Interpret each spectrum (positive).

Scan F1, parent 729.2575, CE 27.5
729.256=1.00 = precursor
641.277=0.41 = C29H46NaO14+
599.267=0.32 = C27H44NaO13+
685.268=0.32 = C30H46NaO16+
437.215=0.14 = C21H34NaO8+
643.257=0.08 = C28H44NaO15+
581.256=0.06 = C27H42NaO12+
465.212=0.04
431.118=0.04 = C18H23O12+
287.074=0.04 = C10H16NaO8+
ID: Ion C31H46NaO18+, likely [M+Na]+ of C31H46O18; structure open. Likely class: Fatty Acyls.

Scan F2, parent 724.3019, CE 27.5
127.039=1.00 = C6H7O3+
85.029=0.88 = C4H5O2+
109.029=0.62 = C6H5O2+
273.060=0.55 = C11H13O8+
69.034=0.42 = C4H5O+
81.034=0.42 = C5H5O+
211.169=0.41 = C13H23O2+
97.029=0.39 = C5H5O2+
87.008=0.38 = C3H3O3+
105.019=0.33 = C3H5O4+
ID: Ion C31H50NO18+, likely [M+NH4]+ of C31H46O18; structure open.

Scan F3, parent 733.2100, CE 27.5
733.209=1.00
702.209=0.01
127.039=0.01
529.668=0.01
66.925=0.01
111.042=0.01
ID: Not annotated.

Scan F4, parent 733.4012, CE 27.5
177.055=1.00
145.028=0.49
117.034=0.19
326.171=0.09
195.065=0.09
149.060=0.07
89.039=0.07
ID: Unassigned.

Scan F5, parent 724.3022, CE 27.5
127.039=1.00 = C6H7O3+
85.029=0.92 = C4H5O2+
109.029=0.62 = C6H5O2+
273.060=0.55 = C11H13O8+
81.034=0.47 = C5H5O+
97.029=0.46 = C5H5O2+
69.034=0.45 = C4H5O+
105.019=0.36 = C3H5O4+
87.008=0.36 = C3H3O3+
193.159=0.34 = C13H21O+
ID: Ion C31H50NO18+, likely [M+NH4]+ of C31H46O18; structure open.

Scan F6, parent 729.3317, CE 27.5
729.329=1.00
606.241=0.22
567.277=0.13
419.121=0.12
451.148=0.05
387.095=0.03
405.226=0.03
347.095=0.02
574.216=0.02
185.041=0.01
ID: No annotation.

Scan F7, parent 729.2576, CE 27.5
729.257=1.00 = precursor
641.277=0.36 = C29H46NaO14+
685.267=0.30 = C30H46NaO16+
599.267=0.25 = C27H44NaO13+
437.215=0.12 = C21H34NaO8+
643.258=0.07 = C28H44NaO15+
581.254=0.05
465.208=0.04
287.074=0.04 = C10H16NaO8+
169.047=0.03 = C6H10NaO4+
ID: Ion C31H46NaO18+, likely [M+Na]+ of C31H46O18; structure open.

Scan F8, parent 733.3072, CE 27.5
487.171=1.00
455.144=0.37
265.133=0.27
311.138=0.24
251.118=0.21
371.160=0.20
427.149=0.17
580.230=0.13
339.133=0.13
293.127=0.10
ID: Not annotated.

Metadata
Organism listed for the study: Leonurus japonicus
MS platform: Q Exactive
Project: Reference metabolome of Leonurus japonicus, several tissues, redundant spectra removed
